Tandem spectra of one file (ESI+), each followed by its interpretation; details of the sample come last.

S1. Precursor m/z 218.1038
strong (>30%): 218.1032 [C10H12N5O+ (precursor)] 160.0615 [C7H6N5+ (C3H6O lost)]
medium (5-30%): 200.0928 [C10H10N5+ (H2O lost)]
weak (<5%): 133.0507
Interpretation: Likely formula C10H11N5O ([M+H]+, ion C10H12N5O+). Class: Imidazopyrimidines. Estimated probability 0.99. It comes off at 0.8 min.
Structure candidates for C10H11N5O [M+H]+, most likely first: 1-(1H-imidazo[2,1-f]purin-7-yl)propan-1-ol, CCC(O)c1cnc2c3[nH]cnc3ncn12: 0.21; CC(C)(O)c1cnc2c3[nH]cnc3ncn12 (in silico): 0.04; something else: 0.75

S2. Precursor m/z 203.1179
strong (>30%): 186.0909 [C12H12NO+ (NH3 lost)] 174.0910 [C11H12NO+ (CH3N lost)]
medium (5-30%): 171.0674 [C11H9NO+•] 160.0755 [C10H10NO+ (C2H5N lost)] 159.0676 [C10H9NO+•]
weak (<5%): 184.0755 170.0596 146.0964 144.0565 141.0696
Interpretation: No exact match. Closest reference: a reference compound, COc1cc2c(cn1)C1NCCC1CC2 ([M+H]+ 205.1335), shifted by -2.0157 (-H2). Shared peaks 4, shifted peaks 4. Formula C12H14N2O, [M+H]+. The link is tentative. It comes off at 1.9 min.

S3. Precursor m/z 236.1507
strong (>30%): 148.0616 [C6H6N5+ (C5H12O lost)] 136.0616 [C5H6N5+]
medium (5-30%): 236.1500 [C11H18N5O+ (precursor)] 204.1240 [C10H14N5+ (CH4O lost)]
Interpretation: Likely formula C11H17N5O ([M+H]+, ion C11H18N5O+). Estimated probability 0.93. It comes off at 0.7 min.
Structure candidates for C11H17N5O [M+H]+, most likely first: 2-methyl-5-(7H-purin-6-ylamino)pentan-1-ol, CC(CO)CCCNc1nc[nH]c2ncnc1-2 (in silico): 0.20; something else: 0.80

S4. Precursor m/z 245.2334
strong (>30%): 171.1488 [C9H19N2O+ (C3H10N2 lost)] 129.1384 [C7H17N2+] 112.8956 112.1120 [C7H14N+] 100.0757 [C5H10NO+]
medium (5-30%): 245.2329 [C12H29N4O+ (precursor)] 134.8222 130.8407 84.0806 [C5H10N+] 53.0376 51.9485
Interpretation: Neutral formula C12H28N4O ([M+H]+); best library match N1-acetylspermine, SMILES O=C(C)NCCCNCCCCNCCCN. No standard was run, so an isomer is possible. Belongs to Organic acids and derivatives / Carboxylic acids and derivatives. It comes off at 1.4 min.

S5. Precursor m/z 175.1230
strong (>30%): 144.0805 [C10H10N+ (CH5N lost)] 130.0650 [C9H8N+ (C2H7N lost)]
medium (5-30%): 132.0807 [C9H10N+ (C2H5N lost)] 117.0697 [C9H9+ (C2H6N2 lost)]
weak (<5%): 158.0594 143.0726 115.0542 [C9H7+ (C2H8N2 lost)]
Interpretation: Likely formula C11H14N2 ([M+H]+, ion C11H15N2+). Estimated probability 0.94. It comes off at 1.8 min.

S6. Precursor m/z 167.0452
strong (>30%): 167.0449 [C7H7N2O3+ (precursor)] 149.0342 [C7H5N2O2+ (H2O lost)]
medium (5-30%): 144.0322 121.0394 [C6H5N2O+ (CH2O2 lost)] 121.0164 94.0286 [C5H4NO+ (C2H3NO2 lost)] 93.0446 [C5H5N2+ (C2H2O3 lost)] 80.0129 [C4H2NO+ (C3H5NO2 lost)]
weak (<5%): 133.8294 88.9779 78.0337 [C5H4N+ (C2H3NO3 lost)] 62.0170
Interpretation: Likely formula C7H6N2O3 ([M+H]+, ion C7H7N2O3+). Estimated probability 0.90. It comes off at 1.0 min.

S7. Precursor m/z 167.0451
strong (>30%): 167.0448 [C7H7N2O3+ (precursor)] 149.0342 [C7H5N2O2+ (H2O lost)]
medium (5-30%): 121.0395 [C6H5N2O+ (CH2O2 lost)] 94.0283 [C5H4NO+ (C2H3NO2 lost)] 80.0131 [C4H2NO+ (C3H5NO2 lost)]
weak (<5%): 163.2029 142.0692 130.0202 93.0445 [C5H5N2+ (C2H2O3 lost)] 83.9706 81.0447 [C4H5N2+ (C3H2O3 lost)] 78.0337 [C5H4N+ (C2H3NO3 lost)] 78.0228
Interpretation: Likely formula C7H6N2O3 ([M+H]+, ion C7H7N2O3+). Estimated probability 0.88. It comes off at 1.3 min.

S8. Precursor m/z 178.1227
strong (>30%): 178.1222 [C11H16NO+ (precursor)] 119.0491 [C8H7O+ (C3H9N lost)] 91.0542 [C7H7+ (C4H9NO lost)]
medium (5-30%): 167.8536 64.0928 56.0102
weak (<5%): 53.9797
Interpretation: Ion formula C11H16NO+; adduct and structure open. Estimated probability 1.00. It comes off at 1.9 min.

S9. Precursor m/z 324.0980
strong (>30%): 324.0969 [C17H14N3O4+ (precursor)] 174.0546 [C10H8NO2+] 162.0546 [C9H8NO2+] 146.0599 [C9H8NO+]
medium (5-30%): 307.0706 [C17H11N2O4+ (NH3 lost)] 306.0869 [C17H12N3O3+ (H2O lost)] 296.1025 [C16H14N3O3+ (CO lost)] 280.1074 [C16H14N3O2+ (CO2 lost)] 279.0759 [C16H11N2O3+ (CH3NO lost)] 278.0919 [C16H12N3O2+ (CH2O2 lost)] 263.0809 [C16H11N2O2+ (CH3NO2 lost)] 262.0966 [C16H12N3O+ (CH2O3 lost)] 261.0643 251.0805 [C15H11N2O2+ (C2H3NO2 lost)] 235.0863 [C15H11N2O+ (C2H3NO3 lost)] 223.0858 [C14H11N2O+] 176.0700 [C10H10NO2+] 167.0447 [C7H7N2O3+] 163.0498 [C8H7N2O2+] 151.0498 [C7H7N2O2+] 149.0341 [C7H5N2O2+] 147.0549 [C8H7N2O+]
weak (<5%): 315.6624 281.0908 279.0986 250.0976 [C15H12N3O+ (C2H2O3 lost)] 245.0707 [C16H9N2O+ (CH5NO3 lost)] 233.0702 [C15H9N2O+ (C2H5NO3 lost)] 198.2346 118.8995 118.0649 [C8H8N+] 87.9419
Interpretation: Ion formula C17H14N3O4+; adduct and structure open. Estimated probability 1.00. It comes off at 2.1 min.

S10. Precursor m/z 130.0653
strong (>30%): 130.0650 [C9H8N+ (precursor)]
medium (5-30%): 103.0542 [C8H7+ (HCN lost)] 95.0491 77.0386 [C6H5+ (C3H3N lost)]
weak (<5%): 128.0494 105.0447 102.0464 71.0602
Interpretation: Neutral formula C9H7N ([M+H]+); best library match Quinoline, SMILES c1ccc2ncccc2c1. Alternative with the same formula: Isoquinoline (c1ccc2cnccc2c1). It comes off at 0.6 min.

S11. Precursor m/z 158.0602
strong (>30%): 158.0598 [C10H8NO+ (precursor)] 130.0650 [C9H8N+ (CO lost)]
medium (5-30%): 103.0542 [C8H7+ (C2HNO lost)] 95.0853 95.0490
weak (<5%): 131.0491 [C9H7O+ (HCN lost)] 89.1071 77.0384 72.0807
Interpretation: Ion formula C10H8NO+; adduct and structure open. Estimated probability 1.00. It comes off at 0.6 min.

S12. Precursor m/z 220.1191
strong (>30%): 220.1188 [C10H14N5O+ (precursor)] 148.0615 [C6H6N5+ (C4H8O lost)]
medium (5-30%): 136.0614 [C5H6N5+ (C5H8O lost)] 78.9555
weak (<5%): 202.1084 [C10H12N5+ (H2O lost)] 162.0771 [C7H8N5+ (C3H6O lost)] 133.9133 93.1130 71.1002 71.0786
Interpretation: Ion formula C10H14N5O+; adduct and structure open. Class: Imidazopyrimidines. Estimated probability 1.00. It comes off at 1.6 min.

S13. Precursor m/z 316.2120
strong (>30%): 316.2110 [C16H30NO5+ (precursor)] 102.0913 [C5H12NO+]
medium (5-30%): 216.1226 [C10H18NO4+] 159.0648 [C7H11O4+] 123.1167 [C9H15+] 115.0389 [C5H7O3+] 84.0807 [C5H10N+] 81.0699 [C6H9+]
weak (<5%): 176.0914 [C7H14NO4+] 128.1069 99.0442 [C5H7O2+]
Interpretation: Likely formula C16H29NO5 ([M+H]+, ion C16H30NO5+). Estimated probability 0.88. It comes off at 0.6 min.
Structure candidates for C16H29NO5 [M+H]+, most likely first: COC(=O)CCC(=O)OCCN1C(C)(C)CC(O)CC1(C)C: 0.11; CC1(C)CC(OC(=O)CCCC(=O)O)CC(C)(C)N1CCO (in silico): 0.03; COC(=O)CCC(=O)OC1CC(C)(C)N(CCO)C(C)(C)C1 (in silico): 0.03; something else: 0.83

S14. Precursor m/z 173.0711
strong (>30%): 173.0706 [C10H9N2O+ (precursor)] 118.0650 [C8H8N+ (C2HNO lost)]
medium (5-30%): 156.0679 [C10H8N2+•] 156.0442 [C10H6NO+ (NH3 lost)] 155.0601 [C10H7N2+ (H2O lost)] 146.0598 [C9H8NO+ (HCN lost)] 145.0757 [C9H9N2+ (CO lost)] 130.0650 [C9H8N+ (HNCO lost)] 128.0493 [C9H6N+ (CH3NO lost)] 91.0540 [C7H7+ (C3H2N2O lost)]
weak (<5%): 145.0521 143.1628 131.0604 [C8H7N2+ (C2H2O lost)] 124.1459 117.0573 65.0321
Interpretation: Likely formula C10H8N2O ([M+H]+, ion C10H9N2O+). Estimated probability 0.91. It comes off at 0.7 min.

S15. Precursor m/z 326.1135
strong (>30%): 308.1021 [C17H14N3O3+ (H2O lost)] 279.0757 [C16H11N2O3+ (CH5NO lost)] 248.0699 [C16H10NO2+ (CH6N2O2 lost)]
medium (5-30%): 326.1136 [C17H16N3O4+ (precursor)] 309.0862 [C17H13N2O4+ (NH3 lost)] 291.0983 291.0760 [C17H11N2O3+ (H2O + NH3 lost)] 290.0918 [C17H12N3O2+ (2 H2O lost)] 282.1227 [C16H16N3O2+ (CO2 lost)] 265.0965 [C16H13N2O2+ (CH3NO2 lost)] 263.0807 [C16H11N2O2+ (CH5NO2 lost)] 262.0967 [C16H12N3O+ (CH2O2 + H2O lost)] 251.0806 [C15H11N2O2+ (C2H5NO2 lost)] 236.0703 [C15H10NO2+ (C2H6N2O2 lost)] 235.0858 [C15H11N2O+ (C2H5NO3 lost)] 220.0754 [C15H10NO+]
weak (<5%): 297.0863 [C16H13N2O4+ (CH3N lost)] 280.0596 253.0961 [C15H13N2O2+ (C2H3NO2 lost)] 250.0728 208.0750 174.0787
Interpretation: Likely formula C17H15N3O4 ([M+H]+, ion C17H16N3O4+). Estimated probability 0.84. It comes off at 2.1 min.

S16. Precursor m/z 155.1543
strong (>30%): 155.1540 [C9H19N2+ (precursor)] 73.0760 [C3H9N2+ (C6H10 lost)]
medium (5-30%): 114.0913 83.0855 [C6H11+ (C3H8N2 lost)]
Interpretation: Ion formula C9H19N2+; adduct and structure open. Class: Organonitrogen compounds. Estimated probability 0.99. It comes off at 1.7 min.
Structure candidates for C9H18N2 [M+H]+, most likely first: N'-cyclohexyl-N,N-dimethylmethanimidamide, CN(C)C=NC1CCCCC1: 0.14; N'-cyclohexylpropanimidamide, CCC(N)=NC1CCCCC1: 0.11; N-cyclohexyl-N-methylethanimidamide, CC(=N)N(C)C1CCCCC1: 0.03; something else: 0.72

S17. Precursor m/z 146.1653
strong (>30%): 72.0808 [C4H10N+ (C3H10N2 lost)]
medium (5-30%): 146.1648 [C7H20N3+ (precursor)] 129.1383 [C7H17N2+ (NH3 lost)] 112.1121 104.9920 84.0808
weak (<5%): 75.0916 [C3H11N2+ (C4H9N lost)]
Interpretation: C7H19N3, seen as [M+H]+. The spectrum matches spermidine, C(N)CCCNCCCN (MSI level 2). Isomers are not excluded. (Organic nitrogen compounds > Organonitrogen compounds). It comes off at 0.7 min.

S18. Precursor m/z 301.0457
strong (>30%): 301.0447 [C14H9N2O6+ (precursor)]
medium (5-30%): 265.0237 255.0394 [C13H7N2O4+ (CH2O2 lost)] 237.0288 209.0341 136.9399
weak (<5%): 283.0340 273.0505 [C13H9N2O5+ (CO lost)] 239.0444 [C13H7N2O3+ (CH2O3 lost)] 211.0499 [C12H7N2O2+ (C2H2O4 lost)]
Interpretation: Likely formula C14H8N2O6 ([M+H]+, ion C14H9N2O6+). Estimated probability 0.97. It comes off at 0.8 min.
Structure candidates for C14H8N2O6 [M+H]+, most likely first: Cinnabarinic acid, Nc1c(C(=O)O)c2nc3c(C(=O)O)cccc3oc-2cc1=O: 0.30; 4,9-dihydroxyphenazine-1,6-dicarboxylic acid, O=C(O)c1ccc(O)c2nc3c(C(=O)O)ccc(O)c3nc12: 0.15; O=C(O)c1c[nH]c2c3c(ccc2c1=O)C(=O)C(C(=O)O)C=N3: 0.09; 1,4-dihydroxyphenazine-2,3-dicarboxylic acid, O=C(O)c1c(C(=O)O)c(O)c2nc3ccccc3nc2c1O: 0.07; O=C(O)c1c[nH]c2c(ccc3[nH]cc(C(=O)O)c(=O)c32)c1=O: 0.06; something else: 0.33

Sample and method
Mass spectrometer: Thermo Fusion
Run details: run type: standard; method: positive ion mode; material: metabolite standards
Dataset: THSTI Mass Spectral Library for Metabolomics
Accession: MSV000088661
